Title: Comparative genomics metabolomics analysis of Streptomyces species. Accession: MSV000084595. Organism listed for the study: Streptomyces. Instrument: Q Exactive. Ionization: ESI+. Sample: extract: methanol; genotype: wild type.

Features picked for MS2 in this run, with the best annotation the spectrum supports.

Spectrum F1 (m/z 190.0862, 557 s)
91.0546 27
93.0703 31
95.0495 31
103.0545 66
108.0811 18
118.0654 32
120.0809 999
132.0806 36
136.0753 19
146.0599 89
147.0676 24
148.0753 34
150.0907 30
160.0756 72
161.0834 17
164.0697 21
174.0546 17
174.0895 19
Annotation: Ion formula C11H12NO2+; adduct and structure open.
Peaks:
103.0545 C8H7+
120.0809 C8H10N+
146.0599 C9H8NO+
160.0756 C10H10NO+

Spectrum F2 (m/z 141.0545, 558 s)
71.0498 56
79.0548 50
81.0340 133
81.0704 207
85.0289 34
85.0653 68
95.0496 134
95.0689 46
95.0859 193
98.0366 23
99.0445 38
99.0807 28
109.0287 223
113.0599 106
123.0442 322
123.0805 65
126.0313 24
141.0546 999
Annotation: Ion formula C7H9O3+; adduct and structure open.
Peaks:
71.0498 C4H7O+
79.0548 C6H7+
81.0340 C5H5O+
85.0289 C4H5O2+
85.0653 C5H9O+
95.0496 C6H7O+
99.0445 C5H7O2+
109.0287 C6H5O2+
113.0599 C6H9O2+
123.0442 C7H7O2+
141.0546 C7H9O3+ precursor

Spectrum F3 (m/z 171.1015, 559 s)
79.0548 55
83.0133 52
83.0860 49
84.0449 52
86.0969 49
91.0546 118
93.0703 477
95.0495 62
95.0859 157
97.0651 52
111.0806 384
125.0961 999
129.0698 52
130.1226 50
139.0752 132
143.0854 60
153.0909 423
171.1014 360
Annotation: Ion formula C9H15O3+; adduct and structure open.
Peaks:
79.0548 C6H7+
83.0133 C4H3O2+
83.0860 C6H11+
91.0546 C7H7+
93.0703 C7H9+
95.0495 C6H7O+
95.0859 C7H11+
97.0651 C6H9O+
111.0806 C7H11O+
125.0961 C8H13O+
139.0752 C8H11O2+
153.0909 C9H13O2+
171.1014 C9H15O3+ precursor

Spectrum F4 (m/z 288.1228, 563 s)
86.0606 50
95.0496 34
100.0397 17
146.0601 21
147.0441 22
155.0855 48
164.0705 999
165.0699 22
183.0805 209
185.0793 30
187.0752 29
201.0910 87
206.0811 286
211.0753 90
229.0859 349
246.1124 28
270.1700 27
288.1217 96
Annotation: Ion C16H18NO4+, likely [M+H]+ of C16H17NO4; structure open.
Peaks:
86.0606 C4H8NO+
155.0855 C12H11+
164.0705 C9H10NO2+
183.0805 C13H11O+
201.0910 C13H13O2+
206.0811 C11H12NO3+
211.0753 C14H11O2+
229.0859 C14H13O3+
288.1217 C16H18NO4+ precursor

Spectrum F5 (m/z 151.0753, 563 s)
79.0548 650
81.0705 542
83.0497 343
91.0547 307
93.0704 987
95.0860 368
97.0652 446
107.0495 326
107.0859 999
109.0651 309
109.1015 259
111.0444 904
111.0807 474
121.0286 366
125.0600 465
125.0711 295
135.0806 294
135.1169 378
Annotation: Ion formula C9H11O2+; adduct and structure open.
Peaks:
79.0548 C6H7+
81.0705 C6H9+
83.0497 C5H7O+
91.0547 C7H7+
93.0704 C7H9+
95.0860 C7H11+
97.0652 C6H9O+
107.0495 C7H7O+
107.0859 C8H11+
109.0651 C7H9O+
111.0444 C6H7O2+
121.0286 C7H5O2+
125.0600 C7H9O2+

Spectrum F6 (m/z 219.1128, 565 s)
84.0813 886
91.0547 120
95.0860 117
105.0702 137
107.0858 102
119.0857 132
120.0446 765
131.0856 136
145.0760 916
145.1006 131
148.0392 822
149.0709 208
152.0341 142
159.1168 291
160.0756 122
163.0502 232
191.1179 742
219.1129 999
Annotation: Ion formula C12H15N2O2+; adduct and structure open.
Peaks:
84.0813 C5H10N+
91.0547 C7H7+
95.0860 C7H11+
105.0702 C8H9+
107.0858 C8H11+
119.0857 C9H11+
120.0446 C7H6NO+
131.0856 C10H11+
145.0760 C9H9N2+
145.1006 C11H13+
148.0392 C8H6NO2+
149.0709 C8H9N2O+
160.0756 C10H10NO+
163.0502 C8H7N2O2+
191.1179 C11H15N2O+
219.1129 C12H15N2O2+ precursor

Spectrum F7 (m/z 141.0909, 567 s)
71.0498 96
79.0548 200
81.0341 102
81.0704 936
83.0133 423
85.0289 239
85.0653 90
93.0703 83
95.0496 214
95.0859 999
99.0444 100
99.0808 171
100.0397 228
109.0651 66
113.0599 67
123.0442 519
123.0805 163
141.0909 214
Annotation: Ion C8H13O2+, likely [M+H]+ of C8H12O2; structure open.
Peaks:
71.0498 C4H7O+
79.0548 C6H7+
81.0341 C5H5O+
81.0704 C6H9+
83.0133 C4H3O2+
85.0289 C4H5O2+
85.0653 C5H9O+
93.0703 C7H9+
95.0496 C6H7O+
95.0859 C7H11+
99.0444 C5H7O2+
99.0808 C6H11O+
109.0651 C7H9O+
113.0599 C6H9O2+
123.0805 C8H11O+
141.0909 C8H13O2+ precursor

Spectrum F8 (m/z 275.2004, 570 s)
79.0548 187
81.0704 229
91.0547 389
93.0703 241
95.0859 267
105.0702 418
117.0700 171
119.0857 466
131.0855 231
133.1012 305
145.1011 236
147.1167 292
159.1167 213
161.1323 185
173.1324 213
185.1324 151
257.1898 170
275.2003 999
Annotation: Formula only (level 4): ion C18H27O2+; adduct uncertain.
Peaks:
79.0548 C6H7+
81.0704 C6H9+
91.0547 C7H7+
93.0703 C7H9+
95.0859 C7H11+
105.0702 C8H9+
117.0700 C9H9+
119.0857 C9H11+
131.0855 C10H11+
133.1012 C10H13+
145.1011 C11H13+
147.1167 C11H15+
159.1167 C12H15+
161.1323 C12H17+
173.1324 C13H17+
185.1324 C14H17+
257.1898 C18H25O+
275.2003 C18H27O2+ precursor

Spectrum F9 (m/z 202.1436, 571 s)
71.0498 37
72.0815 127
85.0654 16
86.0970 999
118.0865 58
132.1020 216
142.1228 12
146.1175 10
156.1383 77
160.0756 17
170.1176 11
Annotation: Ion C10H20NO3+, likely [M+H]+ of C10H19NO3; structure open. Class: Carboxylic acids and derivatives.
Peaks:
72.0815 C4H10N+
86.0970 C5H12N+
118.0865 C5H12NO2+
132.1020 C6H14NO2+
156.1383 C9H18NO+

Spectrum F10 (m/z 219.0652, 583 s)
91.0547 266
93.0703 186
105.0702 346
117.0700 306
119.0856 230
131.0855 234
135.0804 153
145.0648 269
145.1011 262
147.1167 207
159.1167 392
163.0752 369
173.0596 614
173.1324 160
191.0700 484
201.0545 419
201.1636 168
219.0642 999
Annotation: Formula only (level 4): ion C12H11O4+; adduct uncertain.
Peaks:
91.0547 C7H7+
105.0702 C8H9+
117.0700 C9H9+
119.0856 C9H11+
131.0855 C10H11+
135.0804 C9H11O+
145.0648 C10H9O+
163.0752 C10H11O2+
173.0596 C11H9O2+
191.0700 C11H11O3+
201.0545 C12H9O3+
219.0642 C12H11O4+ precursor

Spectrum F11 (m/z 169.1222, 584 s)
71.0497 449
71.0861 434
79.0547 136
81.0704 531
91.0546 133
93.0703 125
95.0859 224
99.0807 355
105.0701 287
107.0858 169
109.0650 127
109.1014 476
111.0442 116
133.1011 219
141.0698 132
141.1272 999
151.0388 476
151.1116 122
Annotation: Ion formula C10H17O2+; adduct and structure open.
Peaks:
71.0497 C4H7O+
71.0861 C5H11+
79.0547 C6H7+
81.0704 C6H9+
91.0546 C7H7+
93.0703 C7H9+
95.0859 C7H11+
99.0807 C6H11O+
105.0701 C8H9+
107.0858 C8H11+
109.0650 C7H9O+
109.1014 C8H13+
111.0442 C6H7O2+
133.1011 C10H13+
141.1272 C9H17O+
151.1116 C10H15O+

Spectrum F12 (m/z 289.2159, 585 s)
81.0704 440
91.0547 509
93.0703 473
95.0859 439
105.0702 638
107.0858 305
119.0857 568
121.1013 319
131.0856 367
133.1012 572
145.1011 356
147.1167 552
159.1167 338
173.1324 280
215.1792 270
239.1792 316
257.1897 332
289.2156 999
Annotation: Ion formula C19H29O2+; adduct and structure open.
Peaks:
81.0704 C6H9+
91.0547 C7H7+
93.0703 C7H9+
95.0859 C7H11+
105.0702 C8H9+
107.0858 C8H11+
119.0857 C9H11+
121.1013 C9H13+
131.0856 C10H11+
133.1012 C10H13+
145.1011 C11H13+
147.1167 C11H15+
159.1167 C12H15+
173.1324 C13H17+
215.1792 C16H23+
239.1792 C18H23+
257.1897 C18H25O+
289.2156 C19H29O2+ precursor

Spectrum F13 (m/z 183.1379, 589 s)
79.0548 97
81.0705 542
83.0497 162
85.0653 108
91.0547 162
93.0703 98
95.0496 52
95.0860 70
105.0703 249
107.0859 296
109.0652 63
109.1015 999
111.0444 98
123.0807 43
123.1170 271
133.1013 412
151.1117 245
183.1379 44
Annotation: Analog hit: 3-hydroxy-4-decenoic acid | CCCCCC=CC(O)CC(=O)O | [M+H-H2O]+ | delta +14.0157 | +CH2. 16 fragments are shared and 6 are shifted. That gives C11H19O2+. Reads as one more CH2 (methylated form or homolog). The scaffold is a hypothesis.
Peaks:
79.0548 C6H7+
81.0705 C6H9+
83.0497 C5H7O+
85.0653 C5H9O+
91.0547 C7H7+
93.0703 C7H9+
95.0496 C6H7O+
95.0860 C7H11+
105.0703 C8H9+
107.0859 C8H11+
109.0652 C7H9O+
109.1015 C8H13+
111.0444 C6H7O2+
123.0807 C8H11O+
123.1170 C9H15+
133.1013 C10H13+
151.1117 C10H15O+
183.1379 C11H19O2+ precursor

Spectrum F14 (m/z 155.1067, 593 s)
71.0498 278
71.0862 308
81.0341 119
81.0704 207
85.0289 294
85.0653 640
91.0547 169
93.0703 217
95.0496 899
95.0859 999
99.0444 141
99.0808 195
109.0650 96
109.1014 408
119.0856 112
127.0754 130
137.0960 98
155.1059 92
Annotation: Ion C9H15O2+, likely [M+H]+ of C9H14O2; structure open.
Peaks:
71.0498 C4H7O+
71.0862 C5H11+
81.0341 C5H5O+
81.0704 C6H9+
85.0289 C4H5O2+
85.0653 C5H9O+
91.0547 C7H7+
93.0703 C7H9+
95.0496 C6H7O+
95.0859 C7H11+
99.0444 C5H7O2+
99.0808 C6H11O+
109.0650 C7H9O+
109.1014 C8H13+
119.0856 C9H11+
127.0754 C7H11O2+
137.0960 C9H13O+
155.1059 C9H15O2+ precursor

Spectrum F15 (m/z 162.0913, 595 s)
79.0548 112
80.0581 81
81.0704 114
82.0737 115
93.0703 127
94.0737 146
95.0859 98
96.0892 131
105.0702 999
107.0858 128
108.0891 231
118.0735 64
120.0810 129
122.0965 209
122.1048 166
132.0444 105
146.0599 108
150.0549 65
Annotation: Ion C10H12NO+, likely [M+H]+ of C10H11NO; structure open.
Peaks:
79.0548 C6H7+
81.0704 C6H9+
93.0703 C7H9+
95.0859 C7H11+
105.0702 C8H9+
107.0858 C8H11+
120.0810 C8H10N+
132.0444 C8H6NO+
146.0599 C9H8NO+

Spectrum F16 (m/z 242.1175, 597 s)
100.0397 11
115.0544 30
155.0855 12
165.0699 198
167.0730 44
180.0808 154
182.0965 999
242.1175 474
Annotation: Ion C15H16NO2+, likely [M+H]+ of C15H15NO2; structure open.
Peaks:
165.0699 C13H9+
180.0808 C13H10N+
182.0965 C13H12N+
242.1175 C15H16NO2+ precursor

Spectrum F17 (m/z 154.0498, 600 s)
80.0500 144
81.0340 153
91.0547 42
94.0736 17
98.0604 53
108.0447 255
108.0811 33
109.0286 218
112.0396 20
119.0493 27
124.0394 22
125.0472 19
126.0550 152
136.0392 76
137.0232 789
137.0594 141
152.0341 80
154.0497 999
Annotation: Ion C7H8NO3+, likely [M+H]+ of C7H7NO3; structure open.
Peaks:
80.0500 C5H6N+
81.0340 C5H5O+
98.0604 C5H8NO+
108.0447 C6H6NO+
109.0286 C6H5O2+
126.0550 C6H8NO2+
136.0392 C7H6NO2+
137.0232 C7H5O3+
154.0497 C7H8NO3+ precursor

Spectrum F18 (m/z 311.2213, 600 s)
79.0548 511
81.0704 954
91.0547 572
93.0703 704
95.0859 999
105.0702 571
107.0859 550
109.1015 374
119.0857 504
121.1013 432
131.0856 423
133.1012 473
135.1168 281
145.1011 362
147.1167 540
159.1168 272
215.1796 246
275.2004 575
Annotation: Level 4: C18H31O4+.
Peaks:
79.0548 C6H7+
81.0704 C6H9+
91.0547 C7H7+
93.0703 C7H9+
95.0859 C7H11+
105.0702 C8H9+
107.0859 C8H11+
109.1015 C8H13+
119.0857 C9H11+
121.1013 C9H13+
131.0856 C10H11+
133.1012 C10H13+
135.1168 C10H15+
145.1011 C11H13+
147.1167 C11H15+
159.1168 C12H15+
215.1796 C16H23+
275.2004 C18H27O2+

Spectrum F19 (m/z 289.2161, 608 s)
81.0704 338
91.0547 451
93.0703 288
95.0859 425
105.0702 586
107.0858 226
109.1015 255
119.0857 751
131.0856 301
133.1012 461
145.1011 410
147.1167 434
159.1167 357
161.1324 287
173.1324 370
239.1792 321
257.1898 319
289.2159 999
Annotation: Ion formula C19H29O2+; adduct and structure open.
Peaks:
81.0704 C6H9+
91.0547 C7H7+
93.0703 C7H9+
95.0859 C7H11+
105.0702 C8H9+
107.0858 C8H11+
109.1015 C8H13+
119.0857 C9H11+
131.0856 C10H11+
133.1012 C10H13+
145.1011 C11H13+
147.1167 C11H15+
159.1167 C12H15+
161.1324 C12H17+
173.1324 C13H17+
239.1792 C18H23+
257.1898 C18H25O+
289.2159 C19H29O2+ precursor

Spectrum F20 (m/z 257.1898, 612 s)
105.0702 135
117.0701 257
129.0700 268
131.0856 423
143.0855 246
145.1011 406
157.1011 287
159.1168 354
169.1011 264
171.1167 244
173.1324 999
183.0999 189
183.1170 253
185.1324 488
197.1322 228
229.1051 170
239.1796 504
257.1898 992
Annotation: Ion formula C18H25O+; adduct and structure open. Co-elutes with F19, which gives this ion as a fragment: possibly formed in the source.
Peaks:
105.0702 C8H9+
117.0701 C9H9+
129.0700 C10H9+
131.0856 C10H11+
143.0855 C11H11+
145.1011 C11H13+
157.1011 C12H13+
159.1168 C12H15+
169.1011 C13H13+
171.1167 C13H15+
173.1324 C13H17+
183.1170 C14H15+
185.1324 C14H17+
197.1322 C15H17+
239.1796 C18H23+
257.1898 C18H25O+ precursor

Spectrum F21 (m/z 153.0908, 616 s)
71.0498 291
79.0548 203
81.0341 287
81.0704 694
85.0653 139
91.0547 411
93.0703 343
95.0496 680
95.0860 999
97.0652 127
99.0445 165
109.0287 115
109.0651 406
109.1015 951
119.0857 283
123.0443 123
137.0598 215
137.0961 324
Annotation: Ion formula C9H13O2+; adduct and structure open.
Peaks:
71.0498 C4H7O+
79.0548 C6H7+
81.0341 C5H5O+
81.0704 C6H9+
85.0653 C5H9O+
91.0547 C7H7+
93.0703 C7H9+
95.0496 C6H7O+
95.0860 C7H11+
97.0652 C6H9O+
99.0445 C5H7O2+
109.0287 C6H5O2+
109.0651 C7H9O+
109.1015 C8H13+
123.0443 C7H7O2+
137.0598 C8H9O2+

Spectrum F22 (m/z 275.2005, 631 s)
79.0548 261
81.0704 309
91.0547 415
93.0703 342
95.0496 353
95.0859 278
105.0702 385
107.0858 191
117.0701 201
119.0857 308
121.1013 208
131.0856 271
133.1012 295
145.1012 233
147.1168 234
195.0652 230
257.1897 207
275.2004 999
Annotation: Ion formula C18H27O2+; adduct and structure open. Class: Fatty Acyls.
Peaks:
79.0548 C6H7+
81.0704 C6H9+
91.0547 C7H7+
93.0703 C7H9+
95.0496 C6H7O+
95.0859 C7H11+
105.0702 C8H9+
107.0858 C8H11+
117.0701 C9H9+
119.0857 C9H11+
121.1013 C9H13+
131.0856 C10H11+
133.1012 C10H13+
145.1012 C11H13+
147.1168 C11H15+
257.1897 C18H25O+
275.2004 C18H27O2+ precursor

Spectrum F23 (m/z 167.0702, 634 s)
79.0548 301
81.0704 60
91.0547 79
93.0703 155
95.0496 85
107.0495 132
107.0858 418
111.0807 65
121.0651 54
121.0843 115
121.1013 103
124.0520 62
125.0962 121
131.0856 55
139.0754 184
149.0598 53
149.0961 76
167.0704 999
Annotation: Ion formula C9H11O3+; adduct and structure open.
Peaks:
79.0548 C6H7+
81.0704 C6H9+
91.0547 C7H7+
93.0703 C7H9+
95.0496 C6H7O+
107.0495 C7H7O+
111.0807 C7H11O+
121.0651 C8H9O+
124.0520 C7H8O2+•
139.0754 C8H11O2+
149.0598 C9H9O2+
167.0704 C9H11O3+ precursor

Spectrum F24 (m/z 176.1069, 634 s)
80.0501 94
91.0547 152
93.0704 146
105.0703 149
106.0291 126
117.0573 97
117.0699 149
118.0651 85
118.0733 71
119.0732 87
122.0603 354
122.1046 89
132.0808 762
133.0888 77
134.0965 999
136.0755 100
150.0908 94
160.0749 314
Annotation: Ion formula C11H14NO+; adduct and structure open.
Peaks:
80.0501 C5H6N+
91.0547 C7H7+
93.0704 C7H9+
105.0703 C8H9+
106.0291 C6H4NO+
117.0699 C9H9+
118.0651 C8H8N+
122.0603 C7H8NO+
132.0808 C9H10N+
134.0965 C9H12N+
136.0755 C8H10NO+
150.0908 C9H12NO+

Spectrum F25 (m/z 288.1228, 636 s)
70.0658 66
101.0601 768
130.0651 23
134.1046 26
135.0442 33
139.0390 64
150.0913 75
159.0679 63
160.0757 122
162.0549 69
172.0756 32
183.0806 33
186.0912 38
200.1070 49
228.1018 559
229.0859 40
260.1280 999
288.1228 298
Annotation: Ion formula C16H18NO4+; adduct and structure open.
Peaks:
70.0658 C4H8N+
101.0601 C5H9O2+
139.0390 C7H7O3+
150.0913 C9H12NO+
160.0757 C10H10NO+
162.0549 C9H8NO2+
200.1070 C13H14NO+
228.1018 C14H14NO2+
229.0859 C14H13O3+
260.1280 C15H18NO3+
288.1228 C16H18NO4+ precursor

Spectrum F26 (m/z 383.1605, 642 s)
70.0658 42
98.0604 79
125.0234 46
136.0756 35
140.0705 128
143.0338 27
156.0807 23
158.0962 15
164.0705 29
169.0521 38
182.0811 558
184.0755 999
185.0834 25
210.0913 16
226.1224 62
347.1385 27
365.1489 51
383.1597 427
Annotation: Ion C21H23N2O5+; neutral C21H22N2O5, RDBE 12; structure open.
Peaks:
70.0658 C4H8N+
98.0604 C5H8NO+
125.0234 C6H5O3+
140.0705 C7H10NO2+
182.0811 C9H12NO3+
184.0755 C12H10NO+
226.1224 C15H16NO+
383.1597 C21H23N2O5+ precursor

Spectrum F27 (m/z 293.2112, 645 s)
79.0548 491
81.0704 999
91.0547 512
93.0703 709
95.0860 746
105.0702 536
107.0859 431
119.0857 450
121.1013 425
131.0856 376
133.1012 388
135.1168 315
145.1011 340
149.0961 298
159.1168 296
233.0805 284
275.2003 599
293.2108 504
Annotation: Ion formula C18H29O3+; adduct and structure open. Class: Fatty Acyls.
Peaks:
79.0548 C6H7+
81.0704 C6H9+
91.0547 C7H7+
93.0703 C7H9+
95.0860 C7H11+
105.0702 C8H9+
107.0859 C8H11+
119.0857 C9H11+
121.1013 C9H13+
131.0856 C10H11+
133.1012 C10H13+
135.1168 C10H15+
145.1011 C11H13+
149.0961 C10H13O+
159.1168 C12H15+
275.2003 C18H27O2+
293.2108 C18H29O3+ precursor

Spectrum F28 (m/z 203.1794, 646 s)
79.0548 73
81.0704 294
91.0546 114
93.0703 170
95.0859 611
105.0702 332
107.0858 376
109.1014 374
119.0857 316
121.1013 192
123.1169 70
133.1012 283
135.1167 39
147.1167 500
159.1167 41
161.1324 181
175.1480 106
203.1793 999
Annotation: Ion formula C15H23+; adduct and structure open.
Peaks:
79.0548 C6H7+
81.0704 C6H9+
91.0546 C7H7+
93.0703 C7H9+
95.0859 C7H11+
105.0702 C8H9+
107.0858 C8H11+
109.1014 C8H13+
119.0857 C9H11+
121.1013 C9H13+
123.1169 C9H15+
133.1012 C10H13+
135.1167 C10H15+
147.1167 C11H15+
159.1167 C12H15+
161.1324 C12H17+
175.1480 C13H19+
203.1793 C15H23+ precursor

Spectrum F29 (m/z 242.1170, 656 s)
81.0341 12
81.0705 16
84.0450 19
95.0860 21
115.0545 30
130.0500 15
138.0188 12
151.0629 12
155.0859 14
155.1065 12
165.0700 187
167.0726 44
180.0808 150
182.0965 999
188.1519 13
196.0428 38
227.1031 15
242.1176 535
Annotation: Ion C15H16NO2+, likely [M+H]+ of C15H15NO2; structure open.
Peaks:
165.0700 C13H9+
180.0808 C13H10N+
182.0965 C13H12N+
242.1176 C15H16NO2+ precursor
